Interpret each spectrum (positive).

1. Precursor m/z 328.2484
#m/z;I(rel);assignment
85.0290;6;C4H5O2+
95.0862;11;C7H11+
98.0970;8;C6H12N+
99.0810;6;C6H11O+
112.1126;4;C7H14N+
123.0808;18;C8H11O+
140.1071;40;C8H14NO+
141.0911;21;C8H13O2+
158.1178;94;C8H16NO2+
176.1283;53;C8H18NO3+
254.1258;5;
268.1053;6;
268.1440;7;
282.1569;5;
310.1526;5;
310.2379;5;C18H32NO3+ loss of H2O
311.2216;7;C18H31O4+ loss of NH3
328.2485;100;C18H34NO4+ precursor
-> C18H34NO4+; most likely C18H33NO4 as [M+H]+. No structure assigned. Confidence 0.86. It comes off at 581 s.

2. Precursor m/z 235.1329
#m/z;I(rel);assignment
119.0859;4;C9H11+
133.1013;5;C10H13+
147.0806;5;C10H11O+ loss of C4H8O2
147.1169;5;C11H15+ loss of C3H4O3
149.0598;6;C9H9O2+ loss of C5H10O
157.1013;5;C12H13+ loss of C2H6O3
161.0961;7;C11H13O+ loss of C3H6O2
171.1168;4;C13H15+ loss of CH2O2 + H2O
175.0754;11;C11H11O2+ loss of C3H8O
175.1118;19;C12H15O+ loss of C2H4O2
189.0912;4;C12H13O2+ loss of C2H6O
189.1274;8;C13H17O+ loss of CH2O2
199.1118;5;C14H15O+ loss of 2 H2O
203.1067;4;C13H15O2+ loss of CH4O
207.1164;5;
217.1224;17;C14H17O2+ loss of H2O
220.1248;4;
235.1324;100;C14H19O3+ precursor
-> Composition C14H19O3+; not identified further. Confidence 1.00. It comes off at 560 s.

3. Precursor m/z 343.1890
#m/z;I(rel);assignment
195.1170;11;C15H15+
209.1325;12;C16H17+
223.1120;14;C16H15O+
237.1277;12;C17H17O+
241.1224;13;C16H17O2+
255.1021;12;C16H15O3+ loss of C5H12O
255.1383;17;C17H19O2+ loss of C4H8O2
269.1172;14;C17H17O3+ loss of C4H10O
269.1536;16;C18H21O2+ loss of C3H6O2
283.0966;17;
283.1330;31;C18H19O3+ loss of C3H8O
283.1698;18;C19H23O2+ loss of C2H4O2
297.1485;19;C19H21O3+ loss of C2H6O
297.1848;11;C20H25O2+ loss of CH2O2
311.1277;13;
315.1584;11;
325.1429;16;
343.1904;100;C21H27O4+ precursor
-> Composition C21H27O4+; not identified further. May be an in-source fragment. Confidence 0.97. It comes off at 586 s.

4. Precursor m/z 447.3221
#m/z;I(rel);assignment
93.0705;2;C7H9+
95.0861;2;C7H11+
107.0859;3;C8H11+
133.1013;4;C10H13+
138.0915;3;C8H12NO+
149.0962;3;C10H13O+
150.1278;2;C10H16N+
161.0964;3;C11H13O+
161.1327;4;C12H17+
170.1177;8;C9H16NO2+
184.1335;18;C10H18NO2+
185.1328;2;C14H17+
203.1434;5;C14H19O+
210.1491;6;C12H20NO2+
218.9931;3;
303.3391;4;
429.3116;26;C26H41N2O3+ loss of H2O
447.3219;100;C26H43N2O4+ precursor
-> Composition C26H43N2O4+; not identified further. Confidence 1.00. It comes off at 553 s.

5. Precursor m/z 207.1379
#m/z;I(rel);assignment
97.0653;5;C6H9O+
105.0703;7;C8H9+
109.0652;5;C7H9O+ loss of C6H10O
119.0858;10;C9H11+ loss of C4H8O2
123.0807;26;C8H11O+ loss of C5H8O
133.0649;5;C9H9O+ loss of C4H10O
133.1012;7;C10H13+ loss of C3H6O2
147.0805;18;C10H11O+ loss of C3H8O
147.1169;12;C11H15+ loss of C2H4O2
161.0961;10;C11H13O+ loss of C2H6O
161.1325;10;C12H17+ loss of CH2O2
165.0911;7;C10H13O2+ loss of C3H6
175.0754;6;
179.1066;6;C11H15O2+ loss of C2H4
189.0910;5;
189.1274;11;C13H17O+ loss of H2O
192.0933;8;
207.1380;100;C13H19O2+ precursor
-> Composition C13H19O2+; not identified further. Confidence 1.00. It comes off at 543 s.

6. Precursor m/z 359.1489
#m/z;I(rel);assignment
81.0705;16;C6H9+
137.0598;35;C8H9O2+
197.0961;5;C14H13O+
203.0702;18;C12H11O3+
205.0861;11;C12H13O3+
239.1066;6;C16H15O2+
243.1021;6;C15H15O3+
253.1221;7;C17H17O2+
267.0863;13;C13H15O6+ loss of C7H8
271.1329;7;C17H19O3+ loss of C3H4O3
281.1175;8;C18H17O3+ loss of C2H6O3
285.1488;6;C18H21O3+ loss of C2H2O3
299.1276;13;C18H19O4+ loss of C2H4O2
299.1639;7;
313.1432;10;C19H21O4+ loss of CH2O2
341.1382;16;C20H21O5+ loss of H2O
341.1738;6;
359.1483;100;C20H23O6+ precursor
-> Composition C20H23O6+; not identified further. Confidence 1.00. It comes off at 542 s.

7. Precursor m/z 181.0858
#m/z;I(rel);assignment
79.0549;1;C6H7+
91.0548;7;C7H7+ loss of C3H6O3
93.0704;5;C7H9+ loss of C3H4O3
107.0859;4;C8H11+ loss of C2H2O3
117.0702;9;C9H9+ loss of CH2O2 + H2O
119.0858;3;C9H11+ loss of CH2O3
121.0650;4;C8H9O+ loss of C2H4O2
121.1015;2;
125.0599;1;C7H9O2+ loss of C3H4O
135.0805;15;C9H11O+ loss of CH2O2
139.0753;2;C8H11O2+ loss of C2H2O
149.0597;3;C9H9O2+ loss of CH4O
153.0700;4;
153.0911;3;C9H13O2+ loss of CO
163.0754;7;C10H11O2+ loss of H2O
163.1482;2;
166.0779;4;
181.0861;100;C10H13O3+ precursor
-> Composition C10H13O3+; not identified further. Confidence 1.00. It comes off at 542 s.

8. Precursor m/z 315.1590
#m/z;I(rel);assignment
195.1170;7;C15H15+
199.1118;7;C14H15O+
213.0911;9;C14H13O2+
213.1274;8;C15H17O+
227.1068;12;C15H15O2+ loss of C4H8O2
227.1430;8;C16H19O+ loss of C3H4O3
241.0857;8;C15H13O3+ loss of C4H10O
241.1223;13;C16H17O2+ loss of C3H6O2
255.1013;20;C16H15O3+ loss of C3H8O
255.1379;19;C17H19O2+ loss of C2H4O2
269.1173;12;C17H17O3+ loss of C2H6O
269.1536;14;C18H21O2+ loss of CH2O2
283.0953;7;
283.1327;8;C18H19O3+ loss of CH4O
287.1273;8;
297.1119;7;
297.1483;11;C19H21O3+ loss of H2O
315.1583;100;C19H23O4+ precursor
-> Composition C19H23O4+; not identified further. Confidence 1.00. It comes off at 532 s.

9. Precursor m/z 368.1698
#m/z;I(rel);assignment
112.1124;3;
139.0389;2;
220.0966;6;C12H14NO3+
262.1074;100;C14H16NO4+
294.1336;33;C15H20NO5+ loss of C3H6O2
296.0546;3;
304.1183;7;C16H18NO5+ loss of C2H8O2
333.1694;2;
336.1448;9;C17H22NO6+ loss of CH4O
350.2844;5;
368.1738;11;C18H26NO7+ precursor
-> Composition C18H26NO7+; not identified further. Confidence 1.00. It comes off at 528 s.

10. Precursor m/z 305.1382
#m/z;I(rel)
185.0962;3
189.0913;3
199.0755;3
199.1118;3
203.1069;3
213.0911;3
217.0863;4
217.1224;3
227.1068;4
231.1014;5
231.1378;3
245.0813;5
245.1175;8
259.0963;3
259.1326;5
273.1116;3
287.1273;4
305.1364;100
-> Not annotated. It comes off at 505 s.

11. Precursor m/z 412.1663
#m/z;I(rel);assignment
91.0550;2;C7H7+ benzyl/tropylium
107.0496;21;C7H7O+ hydroxybenzyl
200.0820;8;C11H10N3O+
261.1024;5;C17H13N2O+ from *c1ncc(-c2ccc(O)cc2)nc1Cc1ccccc1
278.1290;65;C17H16N3O+ from *Nc1ncc(-c2ccc(O)cc2)nc1Cc1ccccc1
288.1133;7;C18H14N3O+
303.3377;3;
394.1517;2;
412.1656;100;C25H22N3O3+ precursor
-> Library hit: Coelenteramide; C25H21N3O3; [M+H]+; c1cc(O)ccc1CC(=O)Nc1ncc(-c2ccc(O)cc2)nc1Cc1ccccc1. Class: Benzene and substituted derivatives. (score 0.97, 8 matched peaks). It comes off at 573 s.

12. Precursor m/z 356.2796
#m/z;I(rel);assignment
58.0659;38;C3H8N+
81.0705;4;C6H9+
84.0815;4;C5H10N+
95.0864;1;
123.1171;13;C9H15+
139.1126;1;
140.1436;8;C9H18N+
217.1440;2;C11H21O4+
268.1420;2;
296.1355;2;
296.1722;2;
303.3295;2;
310.1505;1;
310.1890;1;
328.1621;1;
338.1451;1;
338.1838;2;
356.2809;100;C20H38NO4+ precursor
-> C20H38NO4+; most likely C20H37NO4 as [M+H]+. No structure assigned. Class: Fatty Acyls. Confidence 0.95. It comes off at 558 s.
Candidates for C20H37NO4 [M+H]+, with the chance of each: COC(=O)CCCCCCCCC(=O)OC1CC(C)(C)NC(C)(C)C1 (in silico), p=11%; CCC(C)(CC(C)(C)C(=O)OC)C(=O)OC1CC(C)(C)NC(C)(C)C1, p=3%; something else, p=86%

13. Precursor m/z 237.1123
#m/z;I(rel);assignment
109.0652;10;C7H9O+
135.0807;13;C9H11O+
149.0963;11;C10H13O+ loss of C3H4O3
159.1169;41;C12H15+ loss of CH2O4
163.0754;24;C10H11O2+ loss of C3H6O2
177.0549;13;C10H9O3+ loss of C3H8O
177.0912;37;C11H13O2+ loss of C2H4O2
177.1274;19;
181.0861;29;C10H13O3+ loss of C3H4O
181.1010;19;
194.1092;11;
195.1170;19;
205.0862;21;C12H13O3+ loss of CH4O
209.0963;34;
209.1325;26;
219.1380;22;
222.1041;16;
237.1121;100;C13H17O4+ precursor
-> Composition C13H17O4+; not identified further. Confidence 1.00. It comes off at 505 s.

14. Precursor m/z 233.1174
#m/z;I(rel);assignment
131.0857;2;C10H11+
145.0650;2;C10H9O+ loss of C4H8O2
145.1013;4;C11H13+ loss of C3H4O3
159.0806;4;C11H11O+ loss of C3H6O2
159.1169;5;C12H15+ loss of C2H2O3
163.0754;2;C10H11O2+ loss of C4H6O
173.0599;3;C11H9O2+ loss of C3H8O
173.0963;10;C12H13O+ loss of C2H4O2
173.1326;6;
187.1119;6;C13H15O+ loss of CH2O2
189.0911;3;C12H13O2+ loss of C2H4O
191.1067;2;C12H15O2+ loss of C2H2O
201.0910;3;C13H13O2+ loss of CH4O
205.0862;2;C12H13O3+ loss of C2H4
205.1225;5;C13H17O2+ loss of CO
215.1069;5;C14H15O2+ loss of H2O
215.1432;2;
233.1177;100;C14H17O3+ precursor
-> Composition C14H17O3+; not identified further. Confidence 1.00. It comes off at 578 s.

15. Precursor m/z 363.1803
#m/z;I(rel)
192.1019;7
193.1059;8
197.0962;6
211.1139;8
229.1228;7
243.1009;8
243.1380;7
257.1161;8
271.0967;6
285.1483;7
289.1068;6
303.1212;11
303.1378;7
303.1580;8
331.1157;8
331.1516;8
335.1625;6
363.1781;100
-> Unknown. It comes off at 592 s.

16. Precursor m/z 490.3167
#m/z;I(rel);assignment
81.0707;1;
93.0705;3;C7H9+
110.0969;63;C7H12N+
150.1280;3;C10H16N+
220.1494;3;
303.3436;3;
416.3159;11;C26H42NO3+ loss of C2H2O3
444.3117;2;
454.2957;4;C28H40NO4+ loss of 2 H2O
462.3220;3;C27H44NO5+ loss of CO
472.3061;42;C28H42NO5+ loss of H2O
490.3166;100;C28H44NO6+ precursor
-> Composition C28H44NO6+; not identified further. Confidence 1.00. It comes off at 521 s.

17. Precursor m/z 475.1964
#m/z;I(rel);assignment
109.0652;4;C7H9O+
159.0809;4;C11H11O+
243.1022;4;C15H15O3+
253.1230;4;C17H17O2+
337.1444;4;C21H21O4+
341.1378;4;
351.1235;4;
383.1497;4;C22H23O6+ loss of C3H8O3
415.1387;4;C22H23O8+ loss of C3H8O
415.1767;6;C23H27O7+ loss of C2H4O2
429.1565;4;C23H25O8+ loss of C2H6O
429.1915;6;C24H29O7+ loss of CH2O2
431.1692;4;
443.1347;6;
443.1731;6;
457.1502;5;
457.1866;5;C25H29O8+ loss of H2O
475.1956;100;C25H31O9+ precursor
-> Composition C25H31O9+; not identified further. Confidence 0.96. It comes off at 520 s.

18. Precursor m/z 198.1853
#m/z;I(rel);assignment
57.0707;5;C4H9+
69.0707;6;C5H9+
81.0704;4;C6H9+
83.0862;18;C6H11+
97.1017;10;C7H13+
100.0761;6;C5H10NO+ loss of C7H14
107.0858;6;C8H11+ loss of C4H13NO
111.0808;5;C7H11O+ loss of C5H13N
114.0917;6;C6H12NO+ loss of C6H12
121.1014;4;C9H13+ loss of C3H11NO
125.0962;5;C8H13O+ loss of C4H11N
128.1073;5;C7H14NO+ loss of C5H10
139.1482;5;C10H19+ loss of C2H5NO
163.1482;29;C12H19+ loss of H2O + NH3
170.1040;5;
181.1587;23;C12H21O+ loss of NH3
183.0811;5;
198.1853;100;C12H24NO+ precursor
-> Composition C12H24NO+; not identified further. Confidence 1.00. It comes off at 541 s.

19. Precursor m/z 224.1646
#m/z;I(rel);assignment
121.0650;1;
150.0916;2;
152.1071;2;C9H14NO+ loss of C4H8O
163.0993;1;
164.1072;11;C10H14NO+ loss of C3H8O
165.0548;3;
178.1228;2;C11H16NO+ loss of C2H6O
196.1201;1;
206.1541;47;C13H20NO+ loss of H2O
209.0966;1;
224.1646;100;C13H22NO2+ precursor
-> C13H22NO2+; most likely C13H21NO2 as [M+H]+. No structure assigned. Confidence 0.84. It comes off at 581 s.

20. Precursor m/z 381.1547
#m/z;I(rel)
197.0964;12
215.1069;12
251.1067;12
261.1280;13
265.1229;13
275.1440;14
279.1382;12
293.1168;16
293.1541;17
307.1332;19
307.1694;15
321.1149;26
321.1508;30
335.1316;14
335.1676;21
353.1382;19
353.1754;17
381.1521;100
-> No confident match or formula. It comes off at 517 s.

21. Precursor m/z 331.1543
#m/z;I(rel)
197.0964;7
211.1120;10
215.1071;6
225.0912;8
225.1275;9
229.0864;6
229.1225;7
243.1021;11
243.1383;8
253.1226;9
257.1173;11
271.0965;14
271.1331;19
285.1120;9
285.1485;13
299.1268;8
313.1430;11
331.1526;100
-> No annotation. It comes off at 513 s.

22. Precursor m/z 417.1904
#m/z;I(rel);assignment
183.1172;4;C14H15+
218.0286;5;
223.1118;4;C16H15O+
283.1337;4;C18H19O3+
297.1488;4;C19H21O3+
303.3446;6;
307.1336;4;C20H19O3+
311.1279;4;C19H19O4+
325.1428;5;
339.1592;5;C21H23O4+ loss of C2H6O3
357.1308;5;
357.1673;6;
371.1868;4;C22H27O5+ loss of CH2O2
385.1254;5;
385.1660;5;C22H25O6+ loss of CH4O
399.1451;5;
399.1804;8;C23H27O6+ loss of H2O
417.1896;100;C23H29O7+ precursor
-> Composition C23H29O7+; not identified further. Confidence 0.97. It comes off at 593 s.

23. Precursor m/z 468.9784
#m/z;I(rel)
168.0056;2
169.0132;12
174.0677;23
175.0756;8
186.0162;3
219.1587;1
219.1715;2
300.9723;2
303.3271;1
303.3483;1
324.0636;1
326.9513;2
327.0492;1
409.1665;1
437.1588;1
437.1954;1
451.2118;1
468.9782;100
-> Not annotated. It comes off at 585 s.

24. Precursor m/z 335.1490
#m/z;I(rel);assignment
173.0963;8;C12H13O+
187.1122;8;C13H15O+
201.0912;8;C13H13O2+
215.1068;11;C14H15O2+
229.0864;9;C14H13O3+
229.1225;10;C15H17O2+
247.1092;13;
257.1173;12;C16H17O3+ loss of C2H6O3
261.1123;10;C15H17O4+ loss of C3H6O2
275.0914;13;C15H15O5+ loss of C3H8O
275.1071;8;
275.1280;17;C16H19O4+ loss of C2H4O2
275.1432;8;
289.1435;9;C17H21O4+ loss of CH2O2
303.1194;9;
307.1342;8;
317.1368;14;
335.1482;100;C18H23O6+ precursor
-> Composition C18H23O6+; not identified further. Confidence 0.99. It comes off at 519 s.

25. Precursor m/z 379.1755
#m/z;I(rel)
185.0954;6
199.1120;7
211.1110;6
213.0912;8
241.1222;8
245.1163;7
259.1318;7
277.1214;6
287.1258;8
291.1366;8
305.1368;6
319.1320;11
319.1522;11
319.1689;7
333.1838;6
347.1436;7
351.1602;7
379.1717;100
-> No annotation. It comes off at 594 s.

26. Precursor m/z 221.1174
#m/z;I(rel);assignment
119.0859;4;C9H11+
133.0650;4;C9H9O+ loss of C4H8O2
133.1015;5;C10H13+ loss of C3H4O3
147.0806;5;C10H11O+ loss of C3H6O2
147.1170;3;C11H15+ loss of C2H2O3
161.0599;7;C10H9O2+ loss of C3H8O
161.0963;17;C11H13O+ loss of C2H4O2
175.0757;4;C11H11O2+ loss of C2H6O
175.1120;10;C12H15O+ loss of CH2O2
179.1068;9;C11H15O2+ loss of C2H2O
185.0964;5;C13H13O+ loss of 2 H2O
189.0913;4;C12H13O2+ loss of CH4O
193.0863;3;C11H13O3+ loss of C2H4
193.1013;4;
193.1226;3;C12H17O2+ loss of CO
203.1069;19;C13H15O2+ loss of H2O
206.1094;6;
221.1173;100;C13H17O3+ precursor
-> Composition C13H17O3+; not identified further. Confidence 0.99. It comes off at 512 s.

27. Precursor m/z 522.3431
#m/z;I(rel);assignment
58.0364;3;
58.0383;2;
81.0705;2;C6H9+
93.0704;2;C7H9+
95.0861;1;
109.0650;1;
110.0968;40;C7H12N+
121.0653;1;
135.0805;1;
218.2572;3;
218.2700;2;
246.1858;1;
303.3424;4;
416.3157;8;C26H42NO3+
434.3265;16;C26H44NO4+ loss of C3H4O3
486.3224;5;C29H44NO5+ loss of 2 H2O
504.3324;20;C29H46NO6+ loss of H2O
522.3428;100;C29H48NO7+ precursor
-> Composition C29H48NO7+; not identified further. Confidence 0.99. It comes off at 515 s.

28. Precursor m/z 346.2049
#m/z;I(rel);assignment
61.0114;9;C2H5S+
69.0706;3;
107.0859;3;
110.0605;21;C6H8NO+
111.0444;3;
117.0371;3;
128.0708;37;C6H10NO2+
135.1170;4;C10H15+
158.0636;18;C7H12NOS+
159.0476;21;C7H11O2S+
176.0742;89;C7H14NO2S+
194.0847;52;C7H16NO3S+
218.1545;4;C14H20NO+
298.2015;13;C16H28NO4+ loss of CH4S
303.3418;6;
328.1942;24;C17H30NO3S+ loss of H2O
329.1779;9;C17H29O4S+ loss of NH3
346.2046;100;C17H32NO4S+ precursor
-> Tentative composition C17H32NO4S+. Confidence 0.87. It comes off at 548 s.

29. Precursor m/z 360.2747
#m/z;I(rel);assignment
81.0705;6;C6H9+
95.0861;30;C7H11+
98.0970;13;C6H12N+
112.1127;9;C7H14N+
123.0807;21;C8H11O+
140.1071;40;C8H14NO+
155.1068;28;C9H15O2+
158.1178;21;C8H16NO2+
172.1333;100;C9H18NO2+
173.1172;4;C9H17O3+
174.0758;6;C7H12NO4+
190.1439;41;C9H20NO3+
192.0865;4;
303.3411;9;
324.2536;11;C19H34NO3+ loss of 2 H2O
342.2282;4;
342.2639;26;C19H36NO4+ loss of H2O
360.2743;60;C19H38NO5+ precursor
-> C19H38NO5+; most likely C19H37NO5 as [M+H]+. No structure assigned. Confidence 0.95. It comes off at 502 s.

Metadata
Listed for the study as a whole: Synechococcus, environmental samples
MS platform: Orbitrap QExactive HF
Preparation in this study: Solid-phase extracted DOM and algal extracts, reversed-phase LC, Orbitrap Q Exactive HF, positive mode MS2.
Material: mixture of algal extract and marine DOM
Data set: DOM Interlab-LCMS 2021 - lab15
Keywords: DOM, Interlab Study
Repository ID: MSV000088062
